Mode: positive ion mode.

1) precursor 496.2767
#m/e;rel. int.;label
70.0649;1000;C4H8N+
72.0805;60;C4H10N+
86.0961;108;C5H12N+
127.0863;313;C6H11N2O+
132.0657;45;C5H10NO3+
155.0814;181;C7H11N2O2+
183.1125;46;C9H15N2O2+
183.1492;87;C10H19N2O+
229.1550;778;C11H21N2O3+
240.1711;51;C12H22N3O2+
272.1613;44;C12H22N3O4+
286.1770;221;C13H24N3O4+
337.1875;40;C16H25N4O4+
Call: Likely formula C23H37N5O7 ([M+H]+, ion C23H38N5O7+). Likely class: Polypeptides. Elutes at 4.7 min.

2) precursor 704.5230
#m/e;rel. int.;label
81.0709;100;
83.0866;43;
86.0975;47;
95.0868;137;
109.1028;54;
120.0826;42;
121.1030;46;
135.1188;46;
563.5146;1000;C33H72O4P+
Call: The ion is C38H75NO8P+. Likely class: Glycerophospholipids. Elutes at 4.7 min.

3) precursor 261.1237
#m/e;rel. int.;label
68.0494;206;C4H6N+
70.0650;66;C4H8N+
86.0599;358;C4H8NO+
114.0550;150;C5H8NO2+
120.0808;1000;C8H10N+
170.0689;40;
261.1250;43;C14H17N2O3+ (precursor)
Call: The ion is C14H17N2O3+. Likely class: Carboxylic acids and derivatives. Elutes at 4.7 min.

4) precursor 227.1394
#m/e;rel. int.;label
68.0494;427;C4H6N+
70.0651;88;C4H8N+
72.0443;57;C3H6NO+
86.0600;664;C4H8NO+
86.0963;1000;C5H12N+
114.0549;205;C5H8NO2+
114.0913;65;C6H12NO+
136.1121;49;C9H14N+ (C2H5NO3 lost)
153.1386;77;C9H17N2+ (C2H2O3 lost)
181.1337;44;C10H17N2O+ (CH2O2 lost)
227.1393;135;C11H19N2O3+ (precursor)
Call: C11H18N2O3, [M+H]+: cyclo(L-Leu-L-4-Hyp) or an isomer (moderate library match). C1(O)CC2C(=O)NC(CC(C)C)C(=O)N2C1. Belongs to Organic acids and derivatives / Carboxylic acids and derivatives. Elutes at 4.7 min.

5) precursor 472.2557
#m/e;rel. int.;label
70.0650;1000;C4H8N+
72.0806;198;C4H10N+
84.0808;96;C5H10N+
85.9565;41;
86.0598;171;C4H8NO+
86.0964;546;C5H12N+
120.0809;69;C8H10N+
127.0867;694;C6H11N2O+
132.0653;77;C5H10NO3+
137.0232;40;C7H5O3+
143.1184;76;C7H15N2O+
155.0815;422;C7H11N2O2+
159.0918;89;C10H11N2+
183.1507;64;
188.0711;132;C11H10NO2+
205.0979;99;C11H13N2O2+
229.1571;55;
268.1664;144;C13H22N3O3+
296.7886;40;
302.1515;190;C18H22O4+•
341.1500;43;C19H21N2O4+
Call: Likely formula C24H33N5O5 ([M+H]+, ion C24H34N5O5+). Likely class: Polypeptides. Elutes at 4.8 min.
Structure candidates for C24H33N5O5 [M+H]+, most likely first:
CC(C)CC(N)C(=O)NCC(=O)N1CCCC1C(=O)NC(Cc1c[nH]c2ccccc12)C(=O)O (in silico) 17%
CCC(C)C(N)C(=O)NCC(=O)N1CCCC1C(=O)NC(Cc1c[nH]c2ccccc12)C(=O)O (in silico) 3%
other 80%

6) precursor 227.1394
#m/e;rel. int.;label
68.0492;426;C4H6N+
70.0649;90;C4H8N+
72.0441;50;C3H6NO+
86.0598;667;C4H8NO+
86.0961;1000;C5H12N+
114.0547;206;C5H8NO2+
114.0911;60;C6H12NO+
136.1119;51;C9H14N+ (C2H5NO3 lost)
153.1385;69;C9H17N2+ (C2H2O3 lost)
181.1338;48;C10H17N2O+ (CH2O2 lost)
227.1393;135;C11H19N2O3+ (precursor)
Call: Formula C11H18N2O3, ion [M+H]+. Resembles cyclo(L-Leu-L-4-Hyp) (CC(C)CC1NC(=O)C2CC(O)CN2C1=O) but not peak for peak; possibly an isomer. Compound class: Organic acids and derivatives / Carboxylic acids and derivatives. Elutes at 4.8 min.

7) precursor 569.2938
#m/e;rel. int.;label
84.0807;110;C5H10N+
86.0599;352;C4H8NO+
86.0963;934;C5H12N+
127.0506;48;C5H7N2O2+
127.0864;174;C6H11N2O+
129.1025;79;C6H13N2O+
132.0655;64;C5H10NO3+
142.0865;65;C7H12NO2+
143.0817;314;C6H11N2O2+
143.1180;115;C7H15N2O+
145.0606;71;C5H9N2O3+
154.1224;67;C9H16NO+
155.0815;160;C7H11N2O2+
169.1332;69;C9H17N2O+
171.0767;1000;C7H11N2O3+
183.1502;60;C10H19N2O+
188.1033;249;C7H14N3O3+
189.0868;58;C7H13N2O4+
197.1288;64;C10H17N2O2+
211.1446;75;C11H19N2O2+
211.1807;102;C12H23N2O+
229.1556;67;C11H21N2O3+
241.1184;108;C11H17N2O4+
256.1662;405;C12H22N3O3+
258.1456;79;C11H20N3O4+
284.1617;448;
286.1412;76;
286.1759;58;C13H24N3O4+
302.1716;63;C13H24N3O5+
343.1241;65;C13H19N4O7+
354.2032;124;C17H28N3O5+
399.1906;97;C22H27N2O5+
428.2169;127;C23H30N3O5+
456.2112;247;
541.3005;166;
569.2974;141;C25H41N6O9+ (precursor)
Call: Likely formula C25H40N6O9 ([M+H]+, ion C25H41N6O9+). Elutes at 4.8 min.

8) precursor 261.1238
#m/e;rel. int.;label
68.0494;218;C4H6N+
70.0650;65;C4H8N+
86.0599;340;C4H8NO+
114.0550;152;C5H8NO2+
120.0808;1000;C8H10N+
261.1249;42;C14H17N2O3+ (precursor)
Call: The ion is C14H17N2O3+. Likely class: Carboxylic acids and derivatives. Elutes at 4.8 min.

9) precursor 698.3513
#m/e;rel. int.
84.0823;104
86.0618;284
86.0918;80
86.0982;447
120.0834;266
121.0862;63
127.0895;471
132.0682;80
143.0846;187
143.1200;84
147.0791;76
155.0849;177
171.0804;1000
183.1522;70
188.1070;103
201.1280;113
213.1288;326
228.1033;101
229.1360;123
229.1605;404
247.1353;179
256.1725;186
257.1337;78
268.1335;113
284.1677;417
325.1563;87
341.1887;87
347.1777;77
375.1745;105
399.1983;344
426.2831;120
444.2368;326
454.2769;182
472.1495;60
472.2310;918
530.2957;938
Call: Unknown. Elutes at 4.9 min.

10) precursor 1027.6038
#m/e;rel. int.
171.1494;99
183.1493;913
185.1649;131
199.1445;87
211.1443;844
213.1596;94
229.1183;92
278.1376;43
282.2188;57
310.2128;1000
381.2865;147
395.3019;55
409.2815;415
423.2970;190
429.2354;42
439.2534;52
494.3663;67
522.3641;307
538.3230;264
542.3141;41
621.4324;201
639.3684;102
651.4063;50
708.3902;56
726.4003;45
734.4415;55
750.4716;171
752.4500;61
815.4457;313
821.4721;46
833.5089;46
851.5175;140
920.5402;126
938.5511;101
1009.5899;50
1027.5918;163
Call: No confident match or formula. Elutes at 4.9 min.

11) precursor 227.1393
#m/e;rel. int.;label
68.0494;426;C4H6N+
70.0650;82;C4H8N+
72.0443;53;C3H6NO+
86.0599;710;C4H8NO+
86.0963;1000;C5H12N+
114.0549;204;C5H8NO2+
114.0912;57;C6H12NO+
136.1120;58;C9H14N+ (C2H5NO3 lost)
153.1386;71;C9H17N2+ (C2H2O3 lost)
181.1336;49;C10H17N2O+ (CH2O2 lost)
227.1392;131;C11H19N2O3+ (precursor)
Call: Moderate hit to cyclo(L-Leu-L-4-Hyp), CC(C)CC1NC(=O)C2CC(O)CN2C1=O; C11H18N2O3 as [M+H]+. The formula is firmer than the structure. (Carboxylic acids and derivatives). Elutes at 4.9 min.

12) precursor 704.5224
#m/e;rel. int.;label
81.0710;108;
83.0867;74;
95.0868;153;
97.1027;44;
109.1027;69;
294.2855;41;
563.5146;1000;C33H72O4P+
Call: The ion is C38H75NO8P+. Likely class: Glycerophospholipids. Elutes at 4.9 min.

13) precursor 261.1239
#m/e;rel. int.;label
68.0493;202;C4H6N+
70.0650;67;C4H8N+
86.0599;337;C4H8NO+
114.0549;140;C5H8NO2+
120.0807;1000;C8H10N+
170.0689;42;
Call: Likely formula C14H16N2O3 ([M+H]+, ion C14H17N2O3+). Likely class: Carboxylic acids and derivatives. Elutes at 5.0 min.
Structure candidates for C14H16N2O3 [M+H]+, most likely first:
cyclo(Phe-4-Hyp), O=C1C(Cc2ccccc2)N=C(O)C2CC(O)CN12 30%
cyclo(tyrosyl-prolyl), O=C1NC(Cc2ccc(O)cc2)C(=O)N2CCCC12 27%
cyclo(-L-Phe-D-6-Hyp), O=C1C(Cc2ccccc2)N=C(O)C2(O)CCCN12 9%
O=C1NC(Cc2ccccc2)C(=O)N2CCC(O)C12 3%
other 31%

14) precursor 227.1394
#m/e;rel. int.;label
68.0492;348;C4H6N+
69.0696;44;
70.0649;73;
72.0441;51;
86.0598;566;C4H8NO+
86.0961;1000;C5H12N+
114.0547;183;C5H8NO2+
114.0910;63;C6H12NO+
136.1120;45;C9H14N+ (C2H5NO3 lost)
153.1384;57;C9H17N2+ (C2H2O3 lost)
181.1337;42;C10H17N2O+ (CH2O2 lost)
227.1392;122;C11H19N2O3+ (precursor)
Call: [M+H]+ of C11H18N2O3. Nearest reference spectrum cyclo(L-Leu-L-4-Hyp), CC(C)CC1NC(=O)C2CC(O)CN2C1=O; the fit is partial, so an isomer is as likely. Class: Organic acids and derivatives > Carboxylic acids and derivatives. Elutes at 5.0 min.

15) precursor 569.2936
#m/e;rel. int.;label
84.0807;87;C5H10N+
86.0600;338;C4H8NO+
86.0963;861;C5H12N+
120.0810;44;C8H10N+
127.0504;49;C5H7N2O2+
127.0868;92;C6H11N2O+
131.0810;61;C5H11N2O2+
132.0653;52;C5H10NO3+
143.0817;256;C6H11N2O2+
143.1179;134;C7H15N2O+
154.1222;90;C9H16NO+
155.0816;52;C7H11N2O2+
171.0767;1000;C7H11N2O3+
188.1033;333;C7H14N3O3+
211.1446;68;C11H19N2O2+
211.1805;109;C12H23N2O+
229.1553;80;C11H21N2O3+
239.1400;69;C12H19N2O3+
239.1760;44;C13H23N2O2+
240.0990;49;
241.1189;88;
256.1667;414;
258.1451;90;C11H20N3O4+
284.1617;415;C15H24O5+•
286.1040;63;C11H16N3O6+
286.1395;83;C12H20N3O5+
302.1489;58;
343.1247;80;C13H19N4O7+
354.2056;108;C22H28NO3+
399.1895;233;C19H29NO8+•
428.2152;97;C18H30N5O7+
456.2113;214;
467.2485;81;C22H35N4O7+
541.3008;202;
551.2847;55;C25H39N6O8+ (H2O lost)
569.2974;142;C25H41N6O9+ (precursor)
Call: Likely formula C25H40N6O9 ([M+H]+, ion C25H41N6O9+). Elutes at 5.0 min.

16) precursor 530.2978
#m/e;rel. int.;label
120.0808;85;C8H10N+
127.0866;250;C6H11N2O+
155.0816;140;C7H11N2O2+
229.1551;1000;C11H21N2O3+
284.1402;40;C16H18N3O2+
302.1507;51;C16H20N3O3+
Call: Likely formula C27H39N5O6 ([M+H]+, ion C27H40N5O6+). Likely class: Polypeptides. Elutes at 5.0 min.
Structure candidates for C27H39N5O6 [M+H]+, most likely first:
CCC(C)C(NC(=O)C1CCCN1C(=O)C(Cc1ccccc1)NC(=O)C1CCCN1C(=O)CN)C(=O)O 49%
CC(C)CC(NC(=O)C1CCCN1C(=O)C(Cc1ccccc1)NC(=O)C1CCCN1C(=O)CN)C(=O)O 21%
other 30%

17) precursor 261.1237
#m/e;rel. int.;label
68.0494;216;C4H6N+
70.0651;65;C4H8N+
86.0600;321;C4H8NO+
114.0551;151;C5H8NO2+
120.0809;1000;C8H10N+
170.0691;48;
261.1249;43;C14H17N2O3+ (precursor)
Call: Likely formula C14H16N2O3 ([M+H]+, ion C14H17N2O3+). Likely class: Carboxylic acids and derivatives. Elutes at 5.1 min.
Structure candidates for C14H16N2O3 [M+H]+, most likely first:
cyclo(Phe-4-Hyp), O=C1C(Cc2ccccc2)N=C(O)C2CC(O)CN12 30%
cyclo(tyrosyl-prolyl), O=C1NC(Cc2ccc(O)cc2)C(=O)N2CCCC12 27%
cyclo(-L-Phe-D-6-Hyp), O=C1C(Cc2ccccc2)N=C(O)C2(O)CCCN12 9%
O=C1NC(Cc2ccccc2)C(=O)N2CCC(O)C12 3%
other 31%

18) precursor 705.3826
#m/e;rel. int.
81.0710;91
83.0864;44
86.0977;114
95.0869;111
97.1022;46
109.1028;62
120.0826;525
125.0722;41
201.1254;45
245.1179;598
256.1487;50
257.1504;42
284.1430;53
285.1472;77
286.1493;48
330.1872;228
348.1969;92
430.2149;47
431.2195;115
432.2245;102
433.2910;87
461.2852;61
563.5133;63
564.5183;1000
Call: Not annotated. Elutes at 5.1 min.

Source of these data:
Species: Burkholderia
Instrument: Orbitrap ID-X
Study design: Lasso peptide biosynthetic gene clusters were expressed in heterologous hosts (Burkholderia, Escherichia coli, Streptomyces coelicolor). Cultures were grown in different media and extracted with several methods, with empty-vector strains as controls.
Extract: methanol pellet extraction
Method: Orbitrap ID-X LC-MS/MS
Medium: 2S4G
Dataset: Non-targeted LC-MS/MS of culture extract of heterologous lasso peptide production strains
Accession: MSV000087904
